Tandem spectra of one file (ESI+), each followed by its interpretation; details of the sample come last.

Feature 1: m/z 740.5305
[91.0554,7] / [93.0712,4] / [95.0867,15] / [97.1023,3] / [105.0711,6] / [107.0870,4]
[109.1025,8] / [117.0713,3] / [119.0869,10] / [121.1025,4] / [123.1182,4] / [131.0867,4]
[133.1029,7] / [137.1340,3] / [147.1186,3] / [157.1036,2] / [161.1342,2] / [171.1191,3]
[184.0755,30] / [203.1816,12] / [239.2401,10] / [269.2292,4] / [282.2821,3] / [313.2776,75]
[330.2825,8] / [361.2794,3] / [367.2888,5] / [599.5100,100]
Composition C41H75NO8P+; not identified further. Confidence 1.00. Elutes at 3762 s.
Assigned peaks: 91.0554: C7H7+ | 93.0712: C7H9+ | 95.0867: C7H11+ | 105.0711: C8H9+ | 109.1025: C8H13+ | 119.0869: C9H11+ | 121.1025: C9H13+ | 123.1182: C9H15+ | 133.1029: C10H13+ | 184.0755: C5H15NO4P+ | 203.1816: C15H23+ | 239.2401: C16H31O+ | 269.2292: C20H29+ | 313.2776: C19H37O3+ | 330.2825: C22H36NO+ | 367.2888: C22H39O4+ | 599.5100: C39H67O4+ loss of C2H8NO4P

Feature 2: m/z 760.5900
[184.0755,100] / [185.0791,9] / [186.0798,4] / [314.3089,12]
PC 34:1, C42H82NO8P, [M+H]+; phosphatidylcholine by its class-specific fragments. Elutes at 3777 s.
Assigned peaks: 184.0755: C5H15NO4P+ | 314.3089: C19H40NO2+

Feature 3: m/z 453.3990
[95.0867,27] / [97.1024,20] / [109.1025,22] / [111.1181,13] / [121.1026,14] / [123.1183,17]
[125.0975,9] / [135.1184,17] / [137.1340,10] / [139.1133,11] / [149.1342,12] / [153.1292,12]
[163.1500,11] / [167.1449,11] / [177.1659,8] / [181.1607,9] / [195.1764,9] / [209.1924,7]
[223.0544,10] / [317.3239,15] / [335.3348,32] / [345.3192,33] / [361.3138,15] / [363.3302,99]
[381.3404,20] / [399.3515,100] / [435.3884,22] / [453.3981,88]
Composition C28H53O4+; not identified further. Confidence 0.90. Elutes at 3777 s.
Assigned peaks: 95.0867: C7H11+ | 97.1024: C7H13+ | 109.1025: C8H13+ | 111.1181: C8H15+ | 121.1026: C9H13+ | 123.1183: C9H15+ | 125.0975: C8H13O+ | 135.1184: C10H15+ | 137.1340: C10H17+ | 139.1133: C9H15O+ | 149.1342: C11H17+ | 153.1292: C10H17O+ | 163.1500: C12H19+ | 167.1449: C11H19O+ | 177.1659: C13H21+ | 181.1607: C12H21O+ | 195.1764: C13H23O+ | 209.1924: C14H25O+ | 317.3239: C23H41+ loss of C5H12O4 | 335.3348: C23H43O+ loss of C5H10O3 | 363.3302: C24H43O2+ loss of C4H10O2 | 381.3404: C24H45O3+ loss of C4H8O | 399.3515: C24H47O4+ loss of C4H6 | 435.3884: C28H51O3+ loss of H2O | 453.3981: C28H53O4+ (precursor)

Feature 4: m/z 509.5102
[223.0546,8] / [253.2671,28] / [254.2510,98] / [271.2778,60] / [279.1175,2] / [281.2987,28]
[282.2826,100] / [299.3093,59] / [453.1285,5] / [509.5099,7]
Likely formula C32H64N2O2 ([M+H]+, ion C32H65N2O2+). Confidence 0.91. Elutes at 3778 s.
Assigned peaks: 253.2671: C16H33N2+ | 254.2510: C16H32NO+ | 271.2778: C16H35N2O+ | 281.2987: C18H37N2+ | 282.2826: C18H36NO+ | 299.3093: C18H39N2O+ | 509.5099: C32H65N2O2+ (precursor)
Structure candidates for C32H64N2O2 [M+H]+, most likely first: N-[2-(tetradecanoylamino)ethyl]hexadecanamide, CCCCCCCCCCCCCCCC(=O)NCCNC(=O)CCCCCCCCCCCCC (50%) | something else (50%)

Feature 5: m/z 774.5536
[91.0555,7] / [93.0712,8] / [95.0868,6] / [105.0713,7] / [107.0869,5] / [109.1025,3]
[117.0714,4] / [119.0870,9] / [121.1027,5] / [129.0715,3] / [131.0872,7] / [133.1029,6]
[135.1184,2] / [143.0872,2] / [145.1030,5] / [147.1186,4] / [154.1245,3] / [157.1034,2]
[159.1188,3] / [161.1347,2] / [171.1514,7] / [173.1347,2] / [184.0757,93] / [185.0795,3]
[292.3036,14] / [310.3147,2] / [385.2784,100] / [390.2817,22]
Composition C45H77NO7P+; not identified further. Class: Glycerophospholipids. Confidence 0.99. Elutes at 3822 s.
Assigned peaks: 91.0555: C7H7+ | 93.0712: C7H9+ | 95.0868: C7H11+ | 105.0713: C8H9+ | 107.0869: C8H11+ | 117.0714: C9H9+ | 119.0870: C9H11+ | 121.1027: C9H13+ | 131.0872: C10H11+ | 133.1029: C10H13+ | 145.1030: C11H13+ | 184.0757: C5H15NO4P+ | 292.3036: C20H38N+ | 385.2784: C25H37O3+ | 390.2817: C20H41NO4P+

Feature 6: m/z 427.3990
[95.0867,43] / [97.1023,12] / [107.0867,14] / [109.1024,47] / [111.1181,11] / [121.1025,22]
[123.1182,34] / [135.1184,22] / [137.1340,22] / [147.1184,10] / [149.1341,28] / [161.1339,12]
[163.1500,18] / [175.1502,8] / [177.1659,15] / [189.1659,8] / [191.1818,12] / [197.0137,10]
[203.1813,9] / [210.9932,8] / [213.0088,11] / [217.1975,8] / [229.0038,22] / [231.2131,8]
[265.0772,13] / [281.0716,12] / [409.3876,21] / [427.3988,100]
Likely formula C30H50O ([M+H]+, ion C30H51O+). Class: Prenol lipids. Confidence 0.70. Elutes at 3836 s.
Assigned peaks: 95.0867: C7H11+ | 97.1023: C7H13+ | 107.0867: C8H11+ | 109.1024: C8H13+ | 111.1181: C8H15+ | 121.1025: C9H13+ | 123.1182: C9H15+ | 135.1184: C10H15+ | 137.1340: C10H17+ | 147.1184: C11H15+ | 149.1341: C11H17+ | 161.1339: C12H17+ | 163.1500: C12H19+ | 175.1502: C13H19+ | 177.1659: C13H21+ | 189.1659: C14H21+ | 191.1818: C14H23+ | 203.1813: C15H23+ | 217.1975: C16H25+ | 231.2131: C17H27+ loss of C13H24O | 409.3876: C30H49+ loss of H2O | 427.3988: C30H51O+ (precursor)

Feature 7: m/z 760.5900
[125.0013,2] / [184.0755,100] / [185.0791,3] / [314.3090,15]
Fragments are those of a phosphatidylcholine. Mass fits PC 34:1, C42H82NO8P, as [M+H]+. Sum composition; the individual chains are not resolved. Elutes at 3839 s.
Assigned peaks: 184.0755: C5H15NO4P+ | 314.3090: C19H40NO2+

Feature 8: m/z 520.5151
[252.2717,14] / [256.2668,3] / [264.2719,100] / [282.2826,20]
Head-group and chain ions give ceramide: Cer 18:1;O2/16:0, C34H67NO3, [M+H-H2O]+. Elutes at 3861 s.
Assigned peaks: 252.2717: C17H34N+ | 264.2719: C18H34N+ | 282.2826: C18H36NO+

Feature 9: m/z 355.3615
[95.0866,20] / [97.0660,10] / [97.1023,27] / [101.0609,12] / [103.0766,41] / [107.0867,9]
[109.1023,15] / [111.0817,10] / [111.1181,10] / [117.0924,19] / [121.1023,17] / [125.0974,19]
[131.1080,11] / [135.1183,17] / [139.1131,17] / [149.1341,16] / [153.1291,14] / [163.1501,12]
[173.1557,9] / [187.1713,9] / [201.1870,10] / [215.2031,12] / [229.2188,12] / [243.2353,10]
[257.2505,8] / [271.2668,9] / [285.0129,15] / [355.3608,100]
Composition C23H47O2+; not identified further. Confidence 0.99. Elutes at 3875 s.
Assigned peaks: 95.0866: C7H11+ | 97.0660: C6H9O+ | 97.1023: C7H13+ | 101.0609: C5H9O2+ | 103.0766: C5H11O2+ | 107.0867: C8H11+ | 109.1023: C8H13+ | 111.0817: C7H11O+ | 111.1181: C8H15+ | 117.0924: C6H13O2+ | 121.1023: C9H13+ | 125.0974: C8H13O+ | 131.1080: C7H15O2+ | 135.1183: C10H15+ | 139.1131: C9H15O+ | 149.1341: C11H17+ | 153.1291: C10H17O+ | 163.1501: C12H19+ loss of C11H28O2 | 173.1557: C10H21O2+ loss of C13H26 | 187.1713: C11H23O2+ loss of C12H24 | 201.1870: C12H25O2+ loss of C11H22 | 215.2031: C13H27O2+ loss of C10H20 | 229.2188: C14H29O2+ loss of C9H18 | 243.2353: C15H31O2+ loss of C8H16 | 257.2505: C16H33O2+ loss of C7H14 | 271.2668: C17H35O2+ loss of C6H12 | 355.3608: C23H47O2+ (precursor)

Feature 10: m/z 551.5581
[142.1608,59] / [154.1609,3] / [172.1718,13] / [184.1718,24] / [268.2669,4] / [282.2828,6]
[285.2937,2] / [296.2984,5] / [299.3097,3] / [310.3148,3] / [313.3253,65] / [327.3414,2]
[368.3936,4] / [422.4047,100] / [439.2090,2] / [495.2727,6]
Likely formula C35H70N2O2 ([M+H]+, ion C35H71N2O2+). Confidence 0.99. Elutes at 3890 s.
Assigned peaks: 142.1608: C9H20N+ | 172.1718: C10H22NO+ | 184.1718: C11H22NO+ | 282.2828: C18H36NO+ | 296.2984: C19H38NO+ | 313.3253: C19H41N2O+ | 422.4047: C27H52NO2+ loss of C8H19N

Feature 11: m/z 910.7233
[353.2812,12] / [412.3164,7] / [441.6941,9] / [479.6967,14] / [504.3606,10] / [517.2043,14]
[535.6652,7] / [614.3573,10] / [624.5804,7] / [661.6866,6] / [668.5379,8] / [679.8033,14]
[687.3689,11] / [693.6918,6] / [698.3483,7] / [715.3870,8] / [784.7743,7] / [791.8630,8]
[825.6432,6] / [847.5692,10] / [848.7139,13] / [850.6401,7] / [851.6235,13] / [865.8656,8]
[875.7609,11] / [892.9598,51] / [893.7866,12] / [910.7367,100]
Not annotated. Elutes at 3995 s.

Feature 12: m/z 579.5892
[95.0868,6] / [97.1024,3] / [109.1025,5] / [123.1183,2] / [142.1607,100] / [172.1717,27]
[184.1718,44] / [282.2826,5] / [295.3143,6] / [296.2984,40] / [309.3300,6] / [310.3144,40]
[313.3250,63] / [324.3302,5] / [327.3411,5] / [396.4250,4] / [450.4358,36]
Likely formula C37H74N2O2 ([M+H]+, ion C37H75N2O2+). Class: Fatty Acyls. Confidence 0.95. Elutes at 4008 s.
Assigned peaks: 95.0868: C7H11+ | 109.1025: C8H13+ | 142.1607: C9H20N+ | 172.1717: C10H22NO+ | 184.1718: C11H22NO+ | 282.2826: C18H36NO+ | 295.3143: C19H39N2+ | 296.2984: C19H38NO+ | 309.3300: C20H41N2+ | 310.3144: C20H40NO+ | 313.3250: C19H41N2O+ | 324.3302: C21H42NO+ | 327.3411: C20H43N2O+ | 396.4250: C26H54NO+ loss of C11H21NO | 450.4358: C29H56NO2+ loss of C8H19N

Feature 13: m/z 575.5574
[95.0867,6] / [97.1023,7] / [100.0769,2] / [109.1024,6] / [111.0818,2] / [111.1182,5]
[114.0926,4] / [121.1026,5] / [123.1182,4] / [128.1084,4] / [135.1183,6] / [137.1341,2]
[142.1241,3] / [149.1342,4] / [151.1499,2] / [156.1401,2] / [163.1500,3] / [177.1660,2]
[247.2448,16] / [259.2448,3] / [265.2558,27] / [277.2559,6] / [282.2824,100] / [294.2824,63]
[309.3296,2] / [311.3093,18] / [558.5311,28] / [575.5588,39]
Likely formula C37H70N2O2 ([M+H]+, ion C37H71N2O2+). Confidence 0.97. Elutes at 4015 s.
Assigned peaks: 95.0867: C7H11+ | 97.1023: C7H13+ | 109.1024: C8H13+ | 111.1182: C8H15+ | 121.1026: C9H13+ | 135.1183: C10H15+ | 149.1342: C11H17+ | 247.2448: C18H31+ | 265.2558: C18H33O+ | 277.2559: C19H33O+ | 282.2824: C18H36NO+ | 294.2824: C19H36NO+ | 311.3093: C19H39N2O+ | 558.5311: C37H68NO2+ loss of NH3 | 575.5588: C37H71N2O2+ (precursor)
Structure candidates for C37H70N2O2 [M+H]+, most likely first: N-[[[(E)-octadec-9-enoyl]amino]methyl]octadec-9-enamide, CCCCCCCCC=CCCCCCCCC(=O)NCNC(=O)CCCCCCCC=CCCCCCCCC (43%) | something else (57%)

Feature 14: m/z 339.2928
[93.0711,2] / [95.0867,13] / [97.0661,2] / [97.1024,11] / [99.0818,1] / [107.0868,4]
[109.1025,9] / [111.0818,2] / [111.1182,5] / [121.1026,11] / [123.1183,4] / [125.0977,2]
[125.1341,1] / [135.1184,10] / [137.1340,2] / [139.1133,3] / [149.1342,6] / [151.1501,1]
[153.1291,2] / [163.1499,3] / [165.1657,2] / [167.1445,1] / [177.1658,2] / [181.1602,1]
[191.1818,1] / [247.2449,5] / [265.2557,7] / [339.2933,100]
MG 18:1, C21H40O4, [M+H-H2O]+ (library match). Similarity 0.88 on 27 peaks. Elutes at 4072 s.
Assigned peaks: 93.0711: C7H9+ | 95.0867: C7H11+ | 97.0661: C6H9O+ | 97.1024: C7H13+ | 99.0818: C6H11O+ | 107.0868: C8H11+ | 109.1025: C8H13+ | 111.0818: C7H11O+ | 111.1182: C8H15+ | 121.1026: C9H13+ | 123.1183: C9H15+ | 125.0977: C8H13O+ | 125.1341: C9H17+ | 135.1184: C10H15+ | 137.1340: C10H17+ | 139.1133: C9H15O+ | 149.1342: C11H17+ loss of C10H22O3 | 151.1501: C11H19+ loss of C10H20O3 | 153.1291: C10H17O+ loss of C11H22O2 | 163.1499: C12H19+ loss of C9H20O3 | 165.1657: C12H21+ loss of C9H18O3 | 167.1445: C11H19O+ loss of C10H20O2 | 177.1658: C13H21+ loss of C8H18O3 | 181.1602: C12H21O+ loss of C9H18O2 | 191.1818: C14H23+ loss of C7H16O3 | 247.2449: C18H31+ loss of C3H8O3 | 265.2557: C18H33O+ loss of C3H6O2 | 339.2933: C21H39O3+ (precursor)

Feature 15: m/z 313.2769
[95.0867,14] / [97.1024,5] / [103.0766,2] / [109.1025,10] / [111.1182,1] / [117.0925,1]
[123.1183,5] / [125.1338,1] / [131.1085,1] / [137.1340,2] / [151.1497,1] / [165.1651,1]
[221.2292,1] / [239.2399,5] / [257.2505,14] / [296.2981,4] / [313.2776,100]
Composition C19H37O3+; not identified further. Confidence 1.00. Elutes at 4073 s.
Assigned peaks: 95.0867: C7H11+ | 97.1024: C7H13+ | 103.0766: C5H11O2+ | 109.1025: C8H13+ | 111.1182: C8H15+ | 117.0925: C6H13O2+ loss of C13H24O | 123.1183: C9H15+ loss of C10H22O3 | 125.1338: C9H17+ loss of C10H20O3 | 137.1340: C10H17+ loss of C9H20O3 | 151.1497: C11H19+ loss of C8H18O3 | 165.1651: C12H21+ loss of C7H16O3 | 221.2292: C16H29+ loss of C3H8O3 | 239.2399: C16H31O+ loss of C3H6O2 | 257.2505: C16H33O2+ loss of C3H4O | 313.2776: C19H37O3+ (precursor)

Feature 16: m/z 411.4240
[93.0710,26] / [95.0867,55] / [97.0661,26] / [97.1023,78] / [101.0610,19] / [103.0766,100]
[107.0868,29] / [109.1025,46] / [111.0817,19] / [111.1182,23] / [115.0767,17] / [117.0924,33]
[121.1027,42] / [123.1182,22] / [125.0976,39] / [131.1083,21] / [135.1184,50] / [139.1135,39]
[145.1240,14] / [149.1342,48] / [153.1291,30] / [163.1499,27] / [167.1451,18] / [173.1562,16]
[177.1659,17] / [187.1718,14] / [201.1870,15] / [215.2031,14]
Likely formula C27H54O2 ([M+H]+, ion C27H55O2+). Confidence 0.91. Elutes at 4128 s.
Assigned peaks: 93.0710: C7H9+ | 95.0867: C7H11+ | 97.0661: C6H9O+ | 97.1023: C7H13+ | 101.0610: C5H9O2+ | 103.0766: C5H11O2+ | 107.0868: C8H11+ | 109.1025: C8H13+ | 111.0817: C7H11O+ | 111.1182: C8H15+ | 115.0767: C6H11O2+ | 117.0924: C6H13O2+ | 121.1027: C9H13+ | 123.1182: C9H15+ | 125.0976: C8H13O+ | 131.1083: C7H15O2+ | 135.1184: C10H15+ | 139.1135: C9H15O+ | 145.1240: C8H17O2+ | 149.1342: C11H17+ | 153.1291: C10H17O+ | 163.1499: C12H19+ | 167.1451: C11H19O+ | 173.1562: C10H21O2+ | 177.1659: C13H21+ | 187.1718: C11H23O2+ | 201.1870: C12H25O2+ | 215.2031: C13H27O2+ loss of C14H28
Structure candidates for C27H54O2 [M+H]+, most likely first: Methyl hexacosanoate, CCCCCCCCCCCCCCCCCCCCCCCCCC(=O)OC (33%) | 3-methylbutyl docosanoate, CCCCCCCCCCCCCCCCCCCCCC(=O)OCCC(C)C (3%) | something else (64%)

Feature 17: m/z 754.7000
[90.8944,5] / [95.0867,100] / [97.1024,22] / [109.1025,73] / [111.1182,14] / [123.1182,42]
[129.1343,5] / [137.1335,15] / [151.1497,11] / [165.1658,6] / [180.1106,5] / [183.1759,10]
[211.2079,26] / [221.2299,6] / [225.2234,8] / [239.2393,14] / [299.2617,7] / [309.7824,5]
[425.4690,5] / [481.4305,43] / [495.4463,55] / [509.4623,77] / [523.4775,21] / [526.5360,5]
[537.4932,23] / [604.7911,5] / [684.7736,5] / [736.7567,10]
triacylglycerol; TG 43:0; C46H88O6; [M+NH4]+. Only the total of carbons and double bonds is known. Elutes at 4380 s.
Assigned peaks: 95.0867: C7H11+ | 97.1024: C7H13+ | 109.1025: C8H13+ | 111.1182: C8H15+ | 123.1182: C9H15+ | 137.1335: C10H17+ | 151.1497: C11H19+ | 165.1658: C12H21+ | 183.1759: C12H23O+ | 211.2079: C14H27O+ | 221.2299: C16H29+ | 225.2234: C15H29O+ | 239.2393: C16H31O+ | 299.2617: C18H35O3+ | 481.4305: C30H57O4+ | 495.4463: C31H59O4+ | 509.4623: C32H61O4+ | 523.4775: C33H63O4+ | 537.4932: C34H65O4+

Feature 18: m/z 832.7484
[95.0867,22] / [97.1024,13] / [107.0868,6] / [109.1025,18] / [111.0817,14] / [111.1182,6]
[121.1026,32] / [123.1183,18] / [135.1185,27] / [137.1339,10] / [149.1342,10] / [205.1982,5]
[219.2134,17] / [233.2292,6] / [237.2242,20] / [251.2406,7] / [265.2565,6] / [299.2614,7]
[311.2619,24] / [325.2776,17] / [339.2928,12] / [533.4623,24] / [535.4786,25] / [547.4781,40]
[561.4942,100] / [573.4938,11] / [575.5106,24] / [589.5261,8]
Level 3: TG 49:3 | C52H94O6 | [M+NH4]+. Elutes at 4406 s.
Assigned peaks: 95.0867: C7H11+ | 97.1024: C7H13+ | 107.0868: C8H11+ | 109.1025: C8H13+ | 111.0817: C7H11O+ | 111.1182: C8H15+ | 121.1026: C9H13+ | 123.1183: C9H15+ | 135.1185: C10H15+ | 137.1339: C10H17+ | 149.1342: C11H17+ | 205.1982: C15H25+ | 219.2134: C16H27+ | 233.2292: C17H29+ | 237.2242: C16H29O+ | 251.2406: C17H31O+ | 265.2565: C18H33O+ | 299.2614: C18H35O3+ | 311.2619: C19H35O3+ | 325.2776: C20H37O3+ | 339.2928: C21H39O3+ | 533.4623: C34H61O4+ | 535.4786: C34H63O4+ | 547.4781: C35H63O4+ | 561.4942: C36H65O4+ | 573.4938: C37H65O4+ | 575.5106: C37H67O4+ | 589.5261: C38H69O4+

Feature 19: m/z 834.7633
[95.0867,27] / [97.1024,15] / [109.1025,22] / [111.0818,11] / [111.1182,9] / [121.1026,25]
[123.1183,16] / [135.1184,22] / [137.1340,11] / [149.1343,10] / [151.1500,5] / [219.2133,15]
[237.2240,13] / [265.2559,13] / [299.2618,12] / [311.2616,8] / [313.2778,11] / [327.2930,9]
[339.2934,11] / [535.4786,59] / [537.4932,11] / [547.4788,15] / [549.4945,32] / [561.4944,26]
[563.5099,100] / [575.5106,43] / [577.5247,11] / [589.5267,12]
triacylglycerol; TG 49:2; C52H96O6; [M+NH4]+. Only the total of carbons and double bonds is known. Elutes at 4432 s.
Assigned peaks: 95.0867: C7H11+ | 97.1024: C7H13+ | 109.1025: C8H13+ | 111.0818: C7H11O+ | 111.1182: C8H15+ | 121.1026: C9H13+ | 123.1183: C9H15+ | 135.1184: C10H15+ | 137.1340: C10H17+ | 149.1343: C11H17+ | 151.1500: C11H19+ | 219.2133: C16H27+ | 237.2240: C16H29O+ | 265.2559: C18H33O+ | 299.2618: C18H35O3+ | 311.2616: C19H35O3+ | 313.2778: C19H37O3+ | 327.2930: C20H39O3+ | 339.2934: C21H39O3+ | 535.4786: C34H63O4+ | 537.4932: C34H65O4+ | 547.4788: C35H63O4+ | 549.4945: C35H65O4+ | 561.4944: C36H65O4+ | 563.5099: C36H67O4+ | 575.5106: C37H67O4+ | 577.5247: C37H69O4+ | 589.5267: C38H69O4+

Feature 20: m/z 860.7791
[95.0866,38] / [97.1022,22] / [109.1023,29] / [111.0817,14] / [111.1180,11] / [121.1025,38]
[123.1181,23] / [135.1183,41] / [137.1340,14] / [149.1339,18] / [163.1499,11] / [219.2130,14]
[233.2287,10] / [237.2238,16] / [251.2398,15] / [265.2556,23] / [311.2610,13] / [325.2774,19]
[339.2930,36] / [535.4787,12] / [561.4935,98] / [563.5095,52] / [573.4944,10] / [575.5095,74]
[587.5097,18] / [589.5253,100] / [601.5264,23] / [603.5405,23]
[M+NH4]+ of TG 51:3, C54H98O6 (rule-based lipid annotation). Elutes at 4446 s.
Assigned peaks: 95.0866: C7H11+ | 97.1022: C7H13+ | 109.1023: C8H13+ | 111.0817: C7H11O+ | 111.1180: C8H15+ | 121.1025: C9H13+ | 123.1181: C9H15+ | 135.1183: C10H15+ | 137.1340: C10H17+ | 149.1339: C11H17+ | 163.1499: C12H19+ | 219.2130: C16H27+ | 233.2287: C17H29+ | 237.2238: C16H29O+ | 251.2398: C17H31O+ | 265.2556: C18H33O+ | 311.2610: C19H35O3+ | 325.2774: C20H37O3+ | 339.2930: C21H39O3+ | 535.4787: C34H63O4+ | 561.4935: C36H65O4+ | 563.5095: C36H67O4+ | 573.4944: C37H65O4+ | 575.5095: C37H67O4+ | 587.5097: C38H67O4+ | 589.5253: C38H69O4+ | 601.5264: C39H69O4+ | 603.5405: C39H71O4+

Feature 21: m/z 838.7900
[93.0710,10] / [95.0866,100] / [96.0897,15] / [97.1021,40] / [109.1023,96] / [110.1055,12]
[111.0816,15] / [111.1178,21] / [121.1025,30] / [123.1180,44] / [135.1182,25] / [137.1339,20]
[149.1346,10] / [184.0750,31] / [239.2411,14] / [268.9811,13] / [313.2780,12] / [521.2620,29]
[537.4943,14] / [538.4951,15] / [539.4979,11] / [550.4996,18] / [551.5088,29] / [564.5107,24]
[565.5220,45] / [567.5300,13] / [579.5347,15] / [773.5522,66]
Lipid: TG 49:0 (C52H100O6, [M+NH4]+). Elutes at 4472 s.
Assigned peaks: 93.0710: C7H9+ | 95.0866: C7H11+ | 97.1021: C7H13+ | 109.1023: C8H13+ | 111.0816: C7H11O+ | 111.1178: C8H15+ | 121.1025: C9H13+ | 123.1180: C9H15+ | 135.1182: C10H15+ | 137.1339: C10H17+ | 149.1346: C11H17+ | 313.2780: C19H37O3+ | 537.4943: C34H65O4+ | 551.5088: C35H67O4+

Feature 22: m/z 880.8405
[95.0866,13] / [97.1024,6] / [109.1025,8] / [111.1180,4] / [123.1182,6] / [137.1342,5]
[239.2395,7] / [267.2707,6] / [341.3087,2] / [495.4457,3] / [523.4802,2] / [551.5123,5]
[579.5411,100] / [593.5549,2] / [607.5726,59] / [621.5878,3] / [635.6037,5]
Lipid: TG 52:0 (C55H106O6, [M+NH4]+). Elutes at 4545 s.
Assigned peaks: 95.0866: C7H11+ | 97.1024: C7H13+ | 109.1025: C8H13+ | 111.1180: C8H15+ | 123.1182: C9H15+ | 137.1342: C10H17+ | 239.2395: C16H31O+ | 267.2707: C18H35O+ | 551.5123: C35H67O4+ | 579.5411: C37H71O4+ | 607.5726: C39H75O4+ | 635.6037: C41H79O4+

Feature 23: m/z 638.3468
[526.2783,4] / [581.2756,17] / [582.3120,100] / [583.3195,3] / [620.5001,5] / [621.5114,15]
Formula only (level 4): C37H41F2N7O, [M+H]+. Elutes at 4836 s.
Assigned peaks: 581.2756: C33H33F2N7O+• | 582.3120: C35H38F2N5O+ loss of C2H4N2

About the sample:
Species: Mus musculus
Mass spectrometer: LTQ Orbitrap Velos
Study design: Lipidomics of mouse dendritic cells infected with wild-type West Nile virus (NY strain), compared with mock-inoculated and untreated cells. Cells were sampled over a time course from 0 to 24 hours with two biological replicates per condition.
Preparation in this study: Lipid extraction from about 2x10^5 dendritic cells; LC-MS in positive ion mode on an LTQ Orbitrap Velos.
Material: dendritic cells
Treatment: mock inoculum
Method: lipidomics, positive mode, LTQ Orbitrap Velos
Time: 24 h
Data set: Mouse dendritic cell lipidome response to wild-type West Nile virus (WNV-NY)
Keywords: omics, proteomics, West Nile virus
